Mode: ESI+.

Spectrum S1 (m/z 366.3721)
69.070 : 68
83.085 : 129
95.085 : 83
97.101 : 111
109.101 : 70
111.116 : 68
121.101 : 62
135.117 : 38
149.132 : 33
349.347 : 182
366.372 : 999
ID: Composition C24H48NO+; not identified further. Observed at 1207 s.
Annotated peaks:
  m/z 69.070 C5H9+
  m/z 83.085 C6H11+
  m/z 95.085 C7H11+
  m/z 97.101 C7H13+
  m/z 109.101 C8H13+
  m/z 111.116 C8H15+
  m/z 121.101 C9H13+
  m/z 135.117 C10H15+
  m/z 149.132 C11H17+
  m/z 349.347 C24H45O+ (loss of NH3)
  m/z 366.372 precursor

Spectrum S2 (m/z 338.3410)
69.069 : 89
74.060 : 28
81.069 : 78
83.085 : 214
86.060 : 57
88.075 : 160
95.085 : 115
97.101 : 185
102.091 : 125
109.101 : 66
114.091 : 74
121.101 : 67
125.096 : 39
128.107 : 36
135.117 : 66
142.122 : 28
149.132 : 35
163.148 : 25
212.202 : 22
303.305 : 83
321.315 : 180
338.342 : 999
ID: Likely formula C22H43NO ([M+H]+, ion C22H44NO+). Observed at 1209 s.
Annotated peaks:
  m/z 69.069 C5H9+
  m/z 74.060 C3H8NO+
  m/z 81.069 C6H9+
  m/z 83.085 C6H11+
  m/z 86.060 C4H8NO+
  m/z 88.075 C4H10NO+
  m/z 95.085 C7H11+
  m/z 97.101 C7H13+
  m/z 102.091 C5H12NO+
  m/z 109.101 C8H13+
  m/z 114.091 C6H12NO+
  m/z 121.101 C9H13+
  m/z 125.096 C8H13O+
  m/z 128.107 C7H14NO+
  m/z 135.117 C10H15+
  m/z 142.122 C8H16NO+ (loss of C14H28)
  m/z 149.132 C11H17+ (loss of C11H27NO)
  m/z 163.148 C12H19+ (loss of C10H25NO)
  m/z 303.305 C22H39+ (loss of H2O + NH3)
  m/z 321.315 C22H41O+ (loss of NH3)
  m/z 338.342 precursor

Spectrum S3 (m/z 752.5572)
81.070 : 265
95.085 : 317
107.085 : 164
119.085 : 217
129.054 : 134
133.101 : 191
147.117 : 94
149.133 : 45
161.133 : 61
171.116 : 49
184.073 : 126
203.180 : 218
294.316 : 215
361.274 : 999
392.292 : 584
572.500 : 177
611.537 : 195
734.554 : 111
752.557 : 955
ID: Composition C43H79NO7P+; not identified further. Observed at 1211 s.
Annotated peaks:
  m/z 81.070 C6H9+
  m/z 95.085 C7H11+
  m/z 107.085 C8H11+
  m/z 119.085 C9H11+
  m/z 129.054 C6H9O3+
  m/z 133.101 C10H13+
  m/z 147.117 C11H15+
  m/z 161.133 C12H17+
  m/z 171.116 C13H15+
  m/z 203.180 C15H23+
  m/z 294.316 C20H40N+
  m/z 361.274 C23H37O3+
  m/z 572.500 C37H66NO3+ (loss of C6H13O4P)
  m/z 611.537 C41H71O3+ (loss of C2H8NO4P)
  m/z 752.557 precursor

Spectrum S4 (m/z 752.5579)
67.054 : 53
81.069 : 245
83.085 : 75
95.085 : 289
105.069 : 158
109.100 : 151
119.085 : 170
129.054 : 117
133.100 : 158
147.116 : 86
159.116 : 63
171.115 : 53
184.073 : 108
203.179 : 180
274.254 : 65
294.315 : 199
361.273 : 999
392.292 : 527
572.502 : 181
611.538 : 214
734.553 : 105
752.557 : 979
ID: Composition C43H79NO7P+; not identified further. Class: Glycerophospholipids. Observed at 1212 s.
Annotated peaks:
  m/z 67.054 C5H7+
  m/z 81.069 C6H9+
  m/z 83.085 C6H11+
  m/z 95.085 C7H11+
  m/z 105.069 C8H9+
  m/z 109.100 C8H13+
  m/z 119.085 C9H11+
  m/z 129.054 C6H9O3+
  m/z 133.100 C10H13+
  m/z 147.116 C11H15+
  m/z 159.116 C12H15+
  m/z 203.179 C15H23+
  m/z 274.254 C19H32N+
  m/z 294.315 C20H40N+
  m/z 361.273 C23H37O3+
  m/z 572.502 C37H66NO3+ (loss of C6H13O4P)
  m/z 611.538 C41H71O3+ (loss of C2H8NO4P)
  m/z 752.557 precursor

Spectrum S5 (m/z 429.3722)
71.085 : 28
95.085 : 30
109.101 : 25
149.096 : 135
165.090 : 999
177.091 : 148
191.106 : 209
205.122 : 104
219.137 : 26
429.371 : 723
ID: Composition C29H49O2+; not identified further. Observed at 1214 s.
Annotated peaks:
  m/z 149.096 C10H13O+
  m/z 165.090 C10H13O2+
  m/z 177.091 C11H13O2+
  m/z 191.106 C12H15O2+
  m/z 205.122 C13H17O2+
  m/z 429.371 precursor

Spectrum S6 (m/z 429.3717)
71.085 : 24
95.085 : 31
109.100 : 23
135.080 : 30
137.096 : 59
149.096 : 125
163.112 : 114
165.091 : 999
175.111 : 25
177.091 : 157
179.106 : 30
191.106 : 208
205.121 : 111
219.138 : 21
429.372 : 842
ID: Best ion formula, uncertain: C29H49O2+. Observed at 1215 s.
Annotated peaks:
  m/z 137.096 C9H13O+
  m/z 149.096 C10H13O+
  m/z 163.112 C11H15O+
  m/z 165.091 C10H13O2+
  m/z 177.091 C11H13O2+
  m/z 191.106 C12H15O2+
  m/z 205.121 C13H17O2+
  m/z 429.372 precursor

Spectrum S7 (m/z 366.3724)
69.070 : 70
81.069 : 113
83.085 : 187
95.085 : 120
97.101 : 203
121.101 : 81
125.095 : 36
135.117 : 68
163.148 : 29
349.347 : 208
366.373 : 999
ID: Composition C24H48NO+; not identified further. Observed at 1220 s.
Annotated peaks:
  m/z 69.070 C5H9+
  m/z 81.069 C6H9+
  m/z 83.085 C6H11+
  m/z 95.085 C7H11+
  m/z 97.101 C7H13+
  m/z 121.101 C9H13+
  m/z 125.095 C8H13O+
  m/z 135.117 C10H15+
  m/z 163.148 C12H19+
  m/z 349.347 C24H45O+ (loss of NH3)
  m/z 366.373 precursor

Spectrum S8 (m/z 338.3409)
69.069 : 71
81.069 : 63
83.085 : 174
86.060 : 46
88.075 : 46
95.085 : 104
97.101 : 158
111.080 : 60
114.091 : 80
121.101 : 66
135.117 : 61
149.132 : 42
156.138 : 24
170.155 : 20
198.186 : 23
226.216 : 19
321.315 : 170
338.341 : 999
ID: Likely formula C22H43NO ([M+H]+, ion C22H44NO+). Observed at 1222 s.
Annotated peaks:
  m/z 69.069 C5H9+
  m/z 81.069 C6H9+
  m/z 83.085 C6H11+
  m/z 86.060 C4H8NO+
  m/z 88.075 C4H10NO+
  m/z 95.085 C7H11+
  m/z 97.101 C7H13+
  m/z 111.080 C7H11O+
  m/z 114.091 C6H12NO+
  m/z 121.101 C9H13+
  m/z 135.117 C10H15+
  m/z 149.132 C11H17+ (loss of C11H27NO)
  m/z 156.138 C9H18NO+ (loss of C13H26)
  m/z 198.186 C12H24NO+ (loss of C10H20)
  m/z 226.216 C14H28NO+ (loss of C8H16)
  m/z 321.315 C22H41O+ (loss of NH3)
  m/z 338.341 precursor

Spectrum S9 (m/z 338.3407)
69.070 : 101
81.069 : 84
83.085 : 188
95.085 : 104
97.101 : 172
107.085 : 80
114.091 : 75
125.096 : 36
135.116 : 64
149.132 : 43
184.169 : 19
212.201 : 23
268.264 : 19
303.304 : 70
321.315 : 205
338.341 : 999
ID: Likely formula C22H43NO ([M+H]+, ion C22H44NO+). Observed at 1223 s.
Annotated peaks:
  m/z 69.070 C5H9+
  m/z 81.069 C6H9+
  m/z 83.085 C6H11+
  m/z 95.085 C7H11+
  m/z 97.101 C7H13+
  m/z 107.085 C8H11+
  m/z 114.091 C6H12NO+
  m/z 125.096 C8H13O+
  m/z 135.116 C10H15+
  m/z 149.132 C11H17+ (loss of C11H27NO)
  m/z 184.169 C11H22NO+ (loss of C11H22)
  m/z 212.201 C13H26NO+ (loss of C9H18)
  m/z 268.264 C17H34NO+ (loss of C5H10)
  m/z 303.304 C22H39+ (loss of H2O + NH3)
  m/z 321.315 C22H41O+ (loss of NH3)
  m/z 338.341 precursor

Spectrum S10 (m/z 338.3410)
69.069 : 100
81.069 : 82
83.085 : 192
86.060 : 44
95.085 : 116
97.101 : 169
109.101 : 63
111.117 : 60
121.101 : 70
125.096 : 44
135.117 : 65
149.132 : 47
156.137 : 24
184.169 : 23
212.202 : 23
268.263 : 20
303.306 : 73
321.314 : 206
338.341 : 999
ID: Likely formula C22H43NO ([M+H]+, ion C22H44NO+). Observed at 1225 s.
Annotated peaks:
  m/z 69.069 C5H9+
  m/z 81.069 C6H9+
  m/z 83.085 C6H11+
  m/z 86.060 C4H8NO+
  m/z 95.085 C7H11+
  m/z 97.101 C7H13+
  m/z 109.101 C8H13+
  m/z 111.117 C8H15+
  m/z 121.101 C9H13+
  m/z 125.096 C8H13O+
  m/z 135.117 C10H15+
  m/z 149.132 C11H17+ (loss of C11H27NO)
  m/z 156.137 C9H18NO+ (loss of C13H26)
  m/z 184.169 C11H22NO+ (loss of C11H22)
  m/z 268.263 C17H34NO+ (loss of C5H10)
  m/z 321.314 C22H41O+ (loss of NH3)
  m/z 338.341 precursor

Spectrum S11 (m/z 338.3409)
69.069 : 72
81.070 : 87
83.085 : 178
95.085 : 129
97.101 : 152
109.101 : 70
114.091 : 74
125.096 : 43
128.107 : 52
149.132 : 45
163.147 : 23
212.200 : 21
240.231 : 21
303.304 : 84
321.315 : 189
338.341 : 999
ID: Likely formula C22H43NO ([M+H]+, ion C22H44NO+). Class: Fatty Acyls. Observed at 1237 s.
Annotated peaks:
  m/z 69.069 C5H9+
  m/z 81.070 C6H9+
  m/z 83.085 C6H11+
  m/z 95.085 C7H11+
  m/z 97.101 C7H13+
  m/z 109.101 C8H13+
  m/z 114.091 C6H12NO+
  m/z 125.096 C8H13O+
  m/z 128.107 C7H14NO+
  m/z 149.132 C11H17+ (loss of C11H27NO)
  m/z 163.147 C12H19+ (loss of C10H25NO)
  m/z 212.200 C13H26NO+ (loss of C9H18)
  m/z 240.231 C15H30NO+ (loss of C7H14)
  m/z 303.304 C22H39+ (loss of H2O + NH3)
  m/z 321.315 C22H41O+ (loss of NH3)
  m/z 338.341 precursor

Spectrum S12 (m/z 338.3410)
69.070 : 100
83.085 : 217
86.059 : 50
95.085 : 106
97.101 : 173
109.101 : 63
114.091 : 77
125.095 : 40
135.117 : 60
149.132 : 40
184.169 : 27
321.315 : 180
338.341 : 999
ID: Likely formula C22H43NO ([M+H]+, ion C22H44NO+). Class: Fatty Acyls. Observed at 1239 s.
Annotated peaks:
  m/z 69.070 C5H9+
  m/z 83.085 C6H11+
  m/z 86.059 C4H8NO+
  m/z 95.085 C7H11+
  m/z 97.101 C7H13+
  m/z 109.101 C8H13+
  m/z 114.091 C6H12NO+
  m/z 125.095 C8H13O+
  m/z 135.117 C10H15+
  m/z 149.132 C11H17+ (loss of C11H27NO)
  m/z 184.169 C11H22NO+ (loss of C11H22)
  m/z 321.315 C22H41O+ (loss of NH3)
  m/z 338.341 precursor

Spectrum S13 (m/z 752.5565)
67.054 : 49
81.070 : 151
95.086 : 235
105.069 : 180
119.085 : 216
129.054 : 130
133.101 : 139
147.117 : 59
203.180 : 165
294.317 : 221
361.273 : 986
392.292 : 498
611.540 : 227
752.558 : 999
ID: Likely formula C43H78NO7P ([M+H]+, ion C43H79NO7P+). Class: Glycerophospholipids. Observed at 1243 s.
Annotated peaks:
  m/z 67.054 C5H7+
  m/z 81.070 C6H9+
  m/z 95.086 C7H11+
  m/z 105.069 C8H9+
  m/z 119.085 C9H11+
  m/z 129.054 C6H9O3+
  m/z 133.101 C10H13+
  m/z 361.273 C23H37O3+
  m/z 611.540 C41H71O3+ (loss of C2H8NO4P)
  m/z 752.558 precursor

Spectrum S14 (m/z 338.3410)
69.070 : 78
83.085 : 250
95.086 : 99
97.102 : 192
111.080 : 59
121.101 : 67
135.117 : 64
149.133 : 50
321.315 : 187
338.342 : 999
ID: Composition C22H44NO+; not identified further. Class: Fatty Acyls. Observed at 1252 s.
Annotated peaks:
  m/z 69.070 C5H9+
  m/z 83.085 C6H11+
  m/z 95.086 C7H11+
  m/z 97.102 C7H13+
  m/z 111.080 C7H11O+
  m/z 121.101 C9H13+
  m/z 135.117 C10H15+
  m/z 149.133 C11H17+ (loss of C11H27NO)
  m/z 321.315 C22H41O+ (loss of NH3)
  m/z 338.342 precursor

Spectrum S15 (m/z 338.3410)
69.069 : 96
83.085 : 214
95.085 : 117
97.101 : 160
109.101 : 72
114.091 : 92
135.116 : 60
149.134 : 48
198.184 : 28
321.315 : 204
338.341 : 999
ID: Likely formula C22H43NO ([M+H]+, ion C22H44NO+). Observed at 1255 s.
Annotated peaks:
  m/z 69.069 C5H9+
  m/z 83.085 C6H11+
  m/z 95.085 C7H11+
  m/z 97.101 C7H13+
  m/z 109.101 C8H13+
  m/z 114.091 C6H12NO+
  m/z 135.116 C10H15+
  m/z 198.184 C12H24NO+ (loss of C10H20)
  m/z 321.315 C22H41O+ (loss of NH3)
  m/z 338.341 precursor

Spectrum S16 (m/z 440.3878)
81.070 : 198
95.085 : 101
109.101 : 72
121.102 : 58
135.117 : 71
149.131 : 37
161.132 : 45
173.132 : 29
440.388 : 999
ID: Ion C30H50NO+; neutral C30H49NO, RDBE 7; structure open. Observed at 1256 s.
Annotated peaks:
  m/z 81.070 C6H9+
  m/z 95.085 C7H11+
  m/z 109.101 C8H13+
  m/z 121.102 C9H13+
  m/z 135.117 C10H15+
  m/z 149.131 C11H17+
  m/z 161.132 C12H17+
  m/z 173.132 C13H17+
  m/z 440.388 precursor

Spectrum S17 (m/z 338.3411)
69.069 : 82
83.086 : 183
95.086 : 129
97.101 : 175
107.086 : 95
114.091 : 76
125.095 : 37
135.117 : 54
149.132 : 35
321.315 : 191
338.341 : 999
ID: Likely formula C22H43NO ([M+H]+, ion C22H44NO+). Observed at 1269 s.
Annotated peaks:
  m/z 69.069 C5H9+
  m/z 83.086 C6H11+
  m/z 95.086 C7H11+
  m/z 97.101 C7H13+
  m/z 107.086 C8H11+
  m/z 114.091 C6H12NO+
  m/z 125.095 C8H13O+
  m/z 135.117 C10H15+
  m/z 149.132 C11H17+ (loss of C11H27NO)
  m/z 321.315 C22H41O+ (loss of NH3)
  m/z 338.341 precursor

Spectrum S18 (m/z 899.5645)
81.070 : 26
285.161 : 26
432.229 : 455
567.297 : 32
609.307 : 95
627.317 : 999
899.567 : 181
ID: No confident match or formula. Observed at 1269 s.

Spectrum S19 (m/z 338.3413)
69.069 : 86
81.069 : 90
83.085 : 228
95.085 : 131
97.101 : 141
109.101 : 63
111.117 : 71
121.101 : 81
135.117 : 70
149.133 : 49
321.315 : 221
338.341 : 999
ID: Composition C22H44NO+; not identified further. Class: Fatty Acyls. Observed at 1270 s.
Annotated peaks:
  m/z 69.069 C5H9+
  m/z 81.069 C6H9+
  m/z 83.085 C6H11+
  m/z 95.085 C7H11+
  m/z 97.101 C7H13+
  m/z 109.101 C8H13+
  m/z 111.117 C8H15+
  m/z 121.101 C9H13+
  m/z 135.117 C10H15+
  m/z 321.315 C22H41O+ (loss of NH3)
  m/z 338.341 precursor

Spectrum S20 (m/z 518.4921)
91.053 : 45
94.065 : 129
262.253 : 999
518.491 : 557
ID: Composition C34H64NO2+; not identified further. Observed at 1279 s.
Annotated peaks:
  m/z 91.053 C7H7+
  m/z 94.065 C6H8N+
  m/z 262.253 C18H32N+
  m/z 518.491 precursor

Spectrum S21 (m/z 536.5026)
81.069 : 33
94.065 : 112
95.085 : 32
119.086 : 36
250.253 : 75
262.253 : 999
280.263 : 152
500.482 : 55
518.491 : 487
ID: Likely formula C34H65NO3 ([M+H]+, ion C34H66NO3+). Observed at 1280 s.
Annotated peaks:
  m/z 94.065 C6H8N+
  m/z 250.253 C17H32N+
  m/z 262.253 C18H32N+
  m/z 280.263 C18H34NO+
  m/z 500.482 C34H62NO+ (loss of 2 H2O)
  m/z 518.491 C34H64NO2+ (loss of H2O)

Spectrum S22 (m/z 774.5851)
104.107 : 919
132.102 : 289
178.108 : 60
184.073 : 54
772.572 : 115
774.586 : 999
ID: Best ion formula, uncertain: C46H80NO8+. Observed at 1282 s.
Annotated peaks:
  m/z 104.107 C5H14NO+
  m/z 132.102 C6H14NO2+
  m/z 178.108 C7H16NO4+
  m/z 774.586 precursor

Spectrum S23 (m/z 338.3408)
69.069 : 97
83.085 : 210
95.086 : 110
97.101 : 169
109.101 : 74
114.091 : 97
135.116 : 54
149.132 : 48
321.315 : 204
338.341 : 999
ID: Likely formula C22H43NO ([M+H]+, ion C22H44NO+). Observed at 1283 s.
Annotated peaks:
  m/z 69.069 C5H9+
  m/z 83.085 C6H11+
  m/z 95.086 C7H11+
  m/z 97.101 C7H13+
  m/z 109.101 C8H13+
  m/z 114.091 C6H12NO+
  m/z 135.116 C10H15+
  m/z 149.132 C11H17+ (loss of C11H27NO)
  m/z 321.315 C22H41O+ (loss of NH3)
  m/z 338.341 precursor

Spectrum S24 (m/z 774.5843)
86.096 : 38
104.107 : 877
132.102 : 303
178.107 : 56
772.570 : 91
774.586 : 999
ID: Best ion formula, uncertain: C46H80NO8+. Observed at 1283 s.
Annotated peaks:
  m/z 86.096 C5H12N+
  m/z 104.107 C5H14NO+
  m/z 132.102 C6H14NO2+
  m/z 178.107 C7H16NO4+
  m/z 774.586 precursor

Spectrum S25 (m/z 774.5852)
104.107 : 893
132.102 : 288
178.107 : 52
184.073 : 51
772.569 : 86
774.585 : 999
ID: Best ion formula, uncertain: C46H80NO8+. Observed at 1285 s.
Annotated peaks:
  m/z 104.107 C5H14NO+
  m/z 132.102 C6H14NO2+
  m/z 178.107 C7H16NO4+
  m/z 774.585 precursor

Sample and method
Species: Orbicella faveolata
Acquired on: impact II
Preparation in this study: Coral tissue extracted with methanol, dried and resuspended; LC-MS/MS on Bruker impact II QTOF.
Setting: Looe
Treatment: amoxicillin
Material: coral tissue extract
Health: healthy (SCTLD absent)
Time: Fall
Dataset: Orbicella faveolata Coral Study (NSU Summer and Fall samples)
